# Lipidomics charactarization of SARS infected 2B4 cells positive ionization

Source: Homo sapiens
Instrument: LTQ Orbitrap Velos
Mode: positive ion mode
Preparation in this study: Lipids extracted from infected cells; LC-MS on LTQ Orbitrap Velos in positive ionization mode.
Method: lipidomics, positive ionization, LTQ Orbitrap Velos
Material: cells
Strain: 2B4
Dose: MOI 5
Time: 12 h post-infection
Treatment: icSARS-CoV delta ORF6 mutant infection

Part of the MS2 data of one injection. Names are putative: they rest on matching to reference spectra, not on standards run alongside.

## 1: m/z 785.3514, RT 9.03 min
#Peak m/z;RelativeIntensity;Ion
169.0846;0.7;
184.0719;4.7;C9H12O4+•
187.0952;2.0;C9H15O4+
207.9963;1.6;
209.0773;0.8;
227.0866;2.4;C9H16NaO5+
227.1255;1.0;C12H19O4+
245.1365;1.9;C12H21O5+
267.1194;0.9;
355.1335;10.1;C15H24NaO8+
373.1812;1.7;
395.1645;11.1;C18H28NaO8+
413.1745;21.0;C18H30NaO9+
453.2056;14.0;C21H34NaO9+
541.2209;22.3;C24H38NaO12+
581.2525;15.9;
599.2623;19.8;
639.2939;11.1;C30H48NaO13+
727.3131;0.6;
767.3397;0.5;
785.3500;100.0;precursor
Interpretation: C36H58NaO17+; most likely C36H58O17 as [M+Na]+. No structure assigned. Class: Carboxylic acids and derivatives.

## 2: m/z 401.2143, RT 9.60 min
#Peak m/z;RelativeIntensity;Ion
101.0591;31.6;C5H9O2+
111.0433;100.0;C6H7O2+
119.0483;1.4;
119.0847;5.7;C9H11+
120.0881;2.0;
129.0537;83.7;C6H9O3+
132.0572;1.2;
147.0640;10.5;C6H11O4+
153.0894;1.4;
175.0746;1.3;
183.1002;45.2;C10H15O3+
201.1106;85.2;C10H17O4+
233.1492;4.9;
234.1530;1.9;
255.1572;5.2;C14H23O4+
265.1391;6.6;
301.1154;21.3;
347.2164;2.1;
365.2277;5.4;
369.0511;3.6;
384.9500;1.4;
387.0625;4.1;
Interpretation: Composition C20H33O8+; not identified further.

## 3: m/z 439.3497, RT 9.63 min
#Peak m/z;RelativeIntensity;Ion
107.0484;5.2;C7H7O+
133.0638;14.3;C9H9O+
165.0534;15.1;C9H9O3+
179.1053;10.9;C11H15O2+
195.1841;5.7;C12H23N2+
196.1682;100.0;C12H22NO+
209.1997;6.2;C13H25N2+
210.1838;93.6;C13H24NO+
211.0738;8.7;
212.1630;6.1;C12H22NO2+
213.1946;55.4;C12H25N2O+
221.1158;7.3;C13H17O3+
226.1787;8.4;C13H24NO2+
227.2102;34.8;C13H27N2O+
239.0687;6.4;
333.1100;9.5;
339.1772;5.0;
345.1091;14.9;
403.3283;17.5;C25H43N2O2+ loss of 2 H2O
404.3127;14.4;C25H42NO3+ loss of H2O + NH3
421.3397;10.0;C25H45N2O3+ loss of H2O
422.3230;9.1;C25H44NO4+ loss of NH3
Interpretation: C25H47N2O4+; most likely C25H46N2O4 as [M+H]+. No structure assigned.

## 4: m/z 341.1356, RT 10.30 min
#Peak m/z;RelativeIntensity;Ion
91.0537;100.0;C7H7+
95.0486;6.3;C6H7O+
95.0849;5.4;C7H11+
97.1005;2.4;
99.0435;4.7;C5H7O2+
101.0227;2.7;
105.0328;12.4;C7H5O+
107.0484;56.4;C7H7O+
109.1004;3.9;
111.0433;3.5;
117.0691;2.4;
119.0482;3.1;
129.0535;2.4;
143.0845;5.3;C11H11+
149.0226;2.2;
171.0787;2.3;
175.0740;5.6;C11H11O2+
179.0690;13.9;C10H11O3+
197.0948;4.3;C14H13O+
323.1637;5.5;
323.1976;7.7;
324.9845;17.4;
Interpretation: C20H21O5+; most likely C20H20O5 as [M+H]+. No structure assigned.

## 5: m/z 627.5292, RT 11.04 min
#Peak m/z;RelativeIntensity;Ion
91.0536;20.4;C7H7+
93.0692;13.4;C7H9+
95.0849;41.9;C7H11+
97.1004;10.8;C7H13+
105.0690;17.3;C8H9+
107.0847;9.5;C8H11+
109.1004;23.1;C8H13+
111.1161;5.4;C8H15+
117.0690;8.6;C9H9+
119.0847;26.5;C9H11+
121.1002;8.6;C9H13+
123.1158;12.0;C9H15+
131.0843;10.1;C10H11+
133.1001;17.8;C10H13+
137.1312;5.2;C10H17+
147.1153;9.7;C11H15+
171.1155;5.5;C13H15+
175.1467;5.5;C13H19+
203.1777;17.0;C15H23+
341.3022;100.0;C21H41O3+
395.3134;8.5;C24H43O4+
627.5305;19.3;precursor
Interpretation: C41H71O4+; most likely C41H72O5 as [M+H-H2O]+. No structure assigned.

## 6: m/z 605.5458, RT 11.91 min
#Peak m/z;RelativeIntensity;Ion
93.0692;18.4;C7H9+
95.0849;100.0;C7H11+
97.1005;43.2;C7H13+
107.0847;16.1;C8H11+
109.1003;61.5;C8H13+
111.0796;3.3;
111.1160;19.8;C8H15+
121.0638;4.0;C8H9O+
121.1002;40.5;C9H13+
123.1160;25.1;C9H15+
133.0852;2.9;
135.1157;35.1;C10H15+
137.1314;7.3;C10H17+
149.1312;12.9;C11H17+
151.1468;5.0;C11H19+
153.1258;4.2;C10H17O+
163.1469;4.6;C12H19+
165.1625;3.6;
237.1093;2.3;
247.2403;5.0;C18H31+
265.2510;6.6;C18H33O+
605.5449;4.4;precursor
Interpretation: Composition C39H73O4+; not identified further. Class: Glycerolipids.

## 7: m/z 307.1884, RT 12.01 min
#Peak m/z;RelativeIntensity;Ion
101.0228;1.6;
107.0485;8.3;C7H7O+
145.0850;9.4;C7H13O3+
149.0588;9.9;C9H9O2+
163.1106;66.4;C11H15O+
177.0899;7.7;C11H13O2+
205.1211;1.1;
233.1522;100.0;C15H21O2+ loss of C3H6O2
251.0452;3.0;
251.1262;6.8;C14H19O4+ loss of C4H8
265.1777;2.6;
271.2040;1.1;
307.1883;38.8;precursor
Interpretation: Composition C18H27O4+; not identified further.

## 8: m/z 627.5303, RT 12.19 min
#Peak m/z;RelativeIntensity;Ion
91.0536;16.9;C7H7+
93.0692;12.5;C7H9+
95.0849;34.2;C7H11+
97.1004;12.6;C7H13+
105.0691;16.8;C8H9+
107.0846;8.4;C8H11+
109.1003;20.6;C8H13+
111.1159;6.8;C8H15+
117.0688;5.8;C9H9+
119.0845;23.2;C9H11+
121.1001;11.4;C9H13+
123.1159;11.8;C9H15+
131.0846;9.2;C10H11+
133.1001;19.0;C10H13+
145.0999;6.3;C11H13+
147.1156;7.6;C11H15+
161.1314;5.9;C12H17+
203.1778;15.9;C15H23+
269.2238;6.2;C20H29+
341.3020;100.0;C21H41O3+
395.3106;8.9;C24H43O4+
627.5286;17.7;precursor
Interpretation: C41H71O4+; most likely C41H72O5 as [M+H-H2O]+. No structure assigned. Class: Glycerolipids.

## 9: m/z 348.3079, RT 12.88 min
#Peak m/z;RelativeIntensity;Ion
104.0698;2.2;C4H10NO2+
118.0855;0.9;
122.0803;0.8;
132.1008;0.8;
162.1113;1.7;C7H16NO3+
166.1061;6.7;C6H16NO4+
224.2350;0.6;
242.2455;0.9;
256.2615;32.5;C16H34NO+ loss of C3H8O3
260.2566;0.7;
268.2618;1.1;
300.2874;13.0;C18H38NO2+ loss of CH4O2
330.2980;2.8;C19H40NO3+ loss of H2O
348.3079;100.0;precursor
Interpretation: C19H42NO4+; most likely C19H41NO4 as [M+H]+. No structure assigned.
Possible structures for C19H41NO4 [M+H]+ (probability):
  0.20 CCCCCCCCCCCCC[N+]([O-])(CCO)CCOCCO (in silico)
  0.80 something else

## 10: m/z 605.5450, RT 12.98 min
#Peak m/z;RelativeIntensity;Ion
93.0693;6.4;C7H9+
95.0849;59.1;C7H11+
97.1005;31.8;C7H13+
107.0847;5.3;C8H11+
109.1004;39.7;C8H13+
111.0795;2.3;
111.1160;18.7;C8H15+
121.1003;24.0;C9H13+
123.1160;21.1;C9H15+
125.1318;3.0;C9H17+
135.1158;22.6;C10H15+
137.1315;9.0;C10H17+
149.1313;10.8;C11H17+
151.1471;5.9;C11H19+
153.1263;3.7;C10H17O+
163.1467;3.7;C12H19+
165.1623;5.0;C12H21+
247.2399;10.0;C18H31+
249.2548;2.5;C18H33+
265.2507;23.8;C18H33O+
267.2665;8.1;C18H35O+
605.5453;100.0;precursor
Interpretation: Composition C39H73O4+; not identified further. Class: Glycerolipids.

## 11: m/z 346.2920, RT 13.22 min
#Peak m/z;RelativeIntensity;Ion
102.0543;1.0;
104.0699;26.0;C4H10NO2+
116.0700;0.9;
120.0648;1.3;
122.0803;9.7;C4H12NO3+
160.0955;4.3;C7H14NO3+
164.0905;55.7;C6H14NO4+
225.2197;4.5;C15H29O+
245.1489;1.9;
256.2615;0.7;
260.2567;5.1;C15H34NO2+ loss of C4H6O2
286.2720;0.6;
298.2722;1.9;
313.2157;0.6;
314.2209;0.8;
328.2832;0.7;
346.2924;100.0;precursor
Interpretation: Composition C19H40NO4+; not identified further.

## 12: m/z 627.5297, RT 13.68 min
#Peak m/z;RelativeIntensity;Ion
91.0536;22.9;C7H7+
93.0692;14.6;C7H9+
95.0849;43.7;C7H11+
97.1005;14.3;C7H13+
105.0690;20.1;C8H9+
107.0847;10.5;C8H11+
109.1003;24.0;C8H13+
111.1159;7.0;C8H15+
117.0689;7.7;C9H9+
119.0846;31.3;C9H11+
121.1002;12.5;C9H13+
123.1159;13.1;C9H15+
131.0845;11.2;C10H11+
133.1000;22.4;C10H13+
145.0996;7.2;C11H13+
147.1154;11.3;C11H15+
203.1777;17.8;C15H23+
219.0998;16.6;C13H15O3+
233.1508;11.9;C15H21O2+
341.3020;100.0;C21H41O3+
395.3122;7.3;C24H43O4+
627.5298;13.1;precursor
Interpretation: C41H71O4+; most likely C41H72O5 as [M+H-H2O]+. No structure assigned. Class: Glycerolipids.

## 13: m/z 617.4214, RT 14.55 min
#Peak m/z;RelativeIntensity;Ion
93.0696;1.8;
115.0747;4.9;
121.0640;37.8;C8H9O+
131.0692;6.4;
133.0850;100.0;C6H13O3+
135.0798;4.5;
147.0794;18.8;C10H11O+
149.0950;13.5;C10H13O+
163.1102;6.4;
165.0898;25.7;C10H13O2+
167.1046;2.1;
173.0965;2.2;
175.0945;2.2;
175.1112;1.7;
177.1109;14.4;C8H17O4+
191.1055;5.3;
193.1214;4.8;
209.1161;6.3;
247.2039;67.9;C17H27O+
273.2186;3.5;C19H29O+
289.2505;3.4;
291.2298;68.5;C19H31O2+
Interpretation: Level 3: C33H60O10 | [M+H]+ | Nonoxynol-9 or isomer | CCCCCCCCCc1ccc(OCCOCCOCCOCCOCCOCCOCCOCCOCCO)cc1

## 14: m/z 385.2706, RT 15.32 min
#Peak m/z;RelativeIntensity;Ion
91.0536;85.1;C7H7+
93.0692;99.7;C7H9+
95.0849;67.6;C7H11+
105.0691;74.7;C8H9+
107.0847;58.8;C8H11+
109.1004;22.7;C8H13+
117.0690;47.8;C9H9+
119.0847;85.7;C9H11+
121.1003;39.7;C9H13+
129.0689;20.8;C10H9+
131.0845;67.2;C10H11+
133.1001;53.0;C10H13+
135.1157;14.6;C10H15+
143.0843;23.7;C11H11+
145.1000;52.1;C11H13+
147.1156;30.0;C11H15+
157.0999;16.5;C12H13+
159.1156;27.7;C12H15+
171.1153;15.4;C13H15+
173.1312;17.6;C13H17+
233.1491;17.1;
385.2700;100.0;precursor
Interpretation: Composition C25H37O3+; not identified further.

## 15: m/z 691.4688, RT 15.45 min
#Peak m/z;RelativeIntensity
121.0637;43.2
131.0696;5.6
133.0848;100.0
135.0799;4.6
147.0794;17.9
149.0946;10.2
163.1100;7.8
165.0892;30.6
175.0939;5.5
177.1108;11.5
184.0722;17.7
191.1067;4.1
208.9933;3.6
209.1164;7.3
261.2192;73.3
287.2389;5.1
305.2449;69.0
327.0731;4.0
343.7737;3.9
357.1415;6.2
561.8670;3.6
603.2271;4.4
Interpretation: Not annotated.

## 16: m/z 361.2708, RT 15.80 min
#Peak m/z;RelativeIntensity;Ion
91.0536;23.4;C7H7+
93.0692;31.3;C7H9+
95.0849;30.5;C7H11+
101.0590;100.0;C5H9O2+
102.0622;11.1;
105.0690;22.4;C8H9+
107.0847;18.4;C8H11+
109.1003;14.5;C8H13+
119.0846;37.5;C9H11+
121.1002;25.6;C9H13+
129.0536;31.1;C6H9O3+
131.0845;17.0;C10H11+
133.1001;24.7;C10H13+
145.1001;11.7;C11H13+
147.1156;15.6;C11H15+
157.0999;9.8;C12H13+
161.1313;10.1;C12H17+
171.1153;12.6;C13H15+
203.1776;24.4;C15H23+
261.1437;17.6;
269.2243;12.3;C20H29+ loss of C3H8O3
361.2697;76.8;precursor
Interpretation: Composition C23H37O3+; not identified further.

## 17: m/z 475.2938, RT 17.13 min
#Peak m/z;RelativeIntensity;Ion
135.0794;4.0;
191.1046;2.0;
251.0446;9.2;C12H12O4P+
289.0879;1.0;
307.1068;55.8;C16H20O4P+
363.1688;100.0;C20H28O4P+
401.2982;2.3;
419.2310;32.8;C24H36O4P+ loss of C4H8
475.2959;3.0;precursor
Interpretation: C28H44O4P+; most likely C28H43O4P as [M+H]+. No structure assigned.
Possible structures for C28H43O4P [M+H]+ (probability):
  0.36 bis(2,4-ditert-butylphenyl) hydrogen phosphate, CC(C)(C)c1ccc(OP(=O)(O)Oc2ccc(C(C)(C)C)cc2C(C)(C)C)c(C(C)(C)C)c1
  0.64 something else

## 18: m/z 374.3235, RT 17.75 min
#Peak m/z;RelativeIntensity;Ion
104.0699;22.6;C4H10NO2+
105.0328;7.6;C7H5O+
115.0746;33.7;C6H11O2+
122.0803;7.0;C4H12NO3+
131.0691;3.0;C6H11O3+
160.0955;7.1;C7H14NO3+
164.0904;16.9;C6H14NO4+
239.2348;2.6;C16H31O+
266.2841;2.7;
270.2770;29.9;C17H36NO+
271.2800;2.2;
284.2924;17.4;C18H38NO+ loss of C3H6O3
288.2873;22.5;C17H38NO2+ loss of C4H6O2
289.2886;2.0;
303.2281;2.2;
312.2849;2.0;
314.3028;6.1;C19H40NO2+ loss of C2H4O2
318.2013;3.3;
326.3027;38.9;C20H40NO2+ loss of CH4O2
356.2552;11.7;
356.3149;3.7;C21H42NO3+ loss of H2O
374.3236;100.0;precursor
Interpretation: Tentative composition C21H44NO4+.

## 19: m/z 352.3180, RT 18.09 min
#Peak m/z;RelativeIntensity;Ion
95.0849;31.5;C7H11+
97.1004;7.6;C7H13+
109.1003;23.2;C8H13+
121.1002;10.7;C9H13+
123.1159;13.1;C9H15+
128.1423;81.4;C8H18N+
135.1158;10.8;C10H15+
137.1312;6.8;C10H17+
142.1579;17.0;C9H20N+
149.1312;14.8;C11H17+
156.1734;85.1;C10H22N+
195.1364;9.8;C12H19O2+
196.1681;13.6;C12H22NO+
223.1668;7.0;C14H23O2+
224.1990;27.6;C14H26NO+
296.1831;10.1;
307.2974;6.4;C21H39O+ loss of CH3NO
316.2296;36.5;
317.2815;17.4;C22H37O+ loss of H2O + NH3
334.3076;17.1;C22H40NO+ loss of H2O
335.2918;100.0;C22H39O2+ loss of NH3
352.3179;94.7;precursor
Interpretation: Composition C22H42NO2+; not identified further.

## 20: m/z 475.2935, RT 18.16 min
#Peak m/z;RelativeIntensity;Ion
135.0791;1.5;
191.1044;1.2;
251.0447;7.7;C12H12O4P+
307.1069;50.1;C16H20O4P+
363.1687;100.0;C20H28O4P+
405.1716;1.2;
419.2307;35.6;C24H36O4P+ loss of C4H8
437.2769;2.0;
439.2746;2.4;
Interpretation: C28H44O4P+; most likely C28H43O4P as [M+H]+. No structure assigned.
Possible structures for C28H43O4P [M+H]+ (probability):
  0.36 bis(2,4-ditert-butylphenyl) hydrogen phosphate, CC(C)(C)c1ccc(OP(=O)(O)Oc2ccc(C(C)(C)C)cc2C(C)(C)C)c(C(C)(C)C)c1
  0.64 something else

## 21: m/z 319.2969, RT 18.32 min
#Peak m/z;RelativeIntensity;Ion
95.0849;19.4;C7H11+
97.1005;3.3;C7H13+
107.0847;2.1;C8H11+
109.1004;17.5;C8H13+
121.1003;6.0;C9H13+
123.1160;13.0;C9H15+
133.1002;2.6;C10H13+
135.1158;6.1;C10H15+
137.1314;7.6;C10H17+
147.1157;2.5;C11H15+
149.1313;3.8;C11H17+
151.1469;4.6;C11H19+
161.1313;2.8;C12H17+
163.1469;2.0;C12H19+
165.1625;3.0;C12H21+
175.1468;2.7;C13H19+
179.1783;1.9;C13H23+
235.2038;2.0;C16H27O+ loss of C6H12
249.2194;2.1;
263.2350;2.3;C18H31O+ loss of C4H8
301.2867;18.8;C22H37+ loss of H2O
319.2973;100.0;precursor
Interpretation: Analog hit: FA 18:2 | [M+H-H2O]+ | delta +56.0626 | +C4H8. That gives C22H39O+. Suggests C4H8 more (longer chain).

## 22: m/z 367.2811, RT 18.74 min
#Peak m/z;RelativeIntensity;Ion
93.0692;4.5;C7H9+
95.0849;20.2;C7H11+
97.1006;13.5;C7H13+
107.0847;5.1;C8H11+
109.1004;13.4;C8H13+
111.0797;1.8;C7H11O+
111.1160;7.0;C8H15+
121.1003;17.6;C9H13+
123.1160;5.9;C9H15+
135.1158;16.5;C10H15+
137.1313;2.4;C10H17+
139.1107;1.8;C9H15O+
149.1313;8.3;C11H17+
151.1468;2.6;C11H19+
153.1261;2.1;C10H17O+
163.1469;4.0;C12H19+
165.1625;2.6;C12H21+
177.1626;1.8;C13H21+
247.2400;5.6;C18H31+
265.2506;9.1;C18H33O+
297.1231;2.2;
367.2820;100.0;precursor
Interpretation: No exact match. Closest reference: MG 18:1 ([M+H-H2O]+ 339.2894), shifted by +27.9949 (+CO). That gives C22H39O4+. The link is tentative.

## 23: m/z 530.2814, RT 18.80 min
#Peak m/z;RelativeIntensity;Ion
93.0692;2.1;
95.0848;3.1;
103.0382;17.7;C4H7O3+
117.0538;3.7;
119.0847;3.5;
120.9652;83.8;
121.0641;3.6;
121.1002;2.9;
133.0849;4.2;C6H13O3+
133.0999;2.5;
145.9965;3.3;
157.0484;3.1;
164.0070;88.8;C2H8NNaO4P+
165.0895;3.8;
203.1776;2.7;
222.9963;4.7;C4H9NaO7P+
291.2303;2.6;
367.2812;100.0;C22H39O4+
389.2661;53.4;
441.2338;40.6;C21H39NaO6P+ loss of C3H7NO2
487.2392;36.3;C22H41NaO8P+ loss of C2H5N
530.2827;2.4;precursor
Interpretation: C24H46NNaO8P+; most likely C24H46NO8P as [M+Na]+. No structure assigned.
Possible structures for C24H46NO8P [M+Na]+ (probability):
  0.07 CCCCCCCCC=CCCCCCCCC(=O)OCC(COP(=O)(O)OCCN)OC=O (in silico)
  0.05 CCCCCCCCC=CCCCCCCCC(=O)OC(COC=O)COP(=O)(O)OCCN (in silico)
  0.88 something else

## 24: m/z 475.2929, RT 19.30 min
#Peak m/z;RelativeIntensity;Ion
91.0569;2.2;
113.9091;1.1;
135.0793;3.2;
191.1032;1.7;
199.9589;1.2;
251.0447;45.6;C12H12O4P+
253.0146;1.2;
262.0118;1.1;
307.1068;100.0;C16H20O4P+
345.1277;1.4;
363.1687;85.1;C20H28O4P+
380.1409;1.2;
401.3050;1.2;
419.2307;34.9;C24H36O4P+ loss of C4H8
419.7604;1.1;
437.2692;1.5;
441.8070;1.1;
Interpretation: C28H44O4P+; most likely C28H43O4P as [M+H]+. No structure assigned.
Possible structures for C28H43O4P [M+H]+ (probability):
  0.36 bis(2,4-ditert-butylphenyl) hydrogen phosphate, CC(C)(C)c1ccc(OP(=O)(O)Oc2ccc(C(C)(C)C)cc2C(C)(C)C)c(C(C)(C)C)c1
  0.64 something else

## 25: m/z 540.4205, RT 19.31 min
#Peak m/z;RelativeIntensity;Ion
104.0699;3.3;C4H10NO2+
109.1002;1.1;C8H13+
139.0745;1.1;C8H11O2+
149.1315;0.9;C11H17+
151.1467;1.0;C11H19+
167.1416;0.8;
195.1364;20.7;C12H19O2+
212.2356;3.3;C14H30N+
225.1108;0.7;
238.2517;0.5;
240.2665;0.6;
256.2614;0.7;
270.2767;1.9;C17H36NO+
281.1724;11.0;C16H25O4+
310.1983;1.1;C17H28NO4+
314.2681;0.5;
340.2086;1.1;C18H30NO5+
354.2257;0.6;
358.2194;21.5;C18H32NO6+
492.4014;0.9;C30H54NO4+ loss of CH4O2
522.4113;8.1;C31H56NO5+ loss of H2O
540.4217;100.0;precursor
Interpretation: Tentative composition C31H58NO6+.
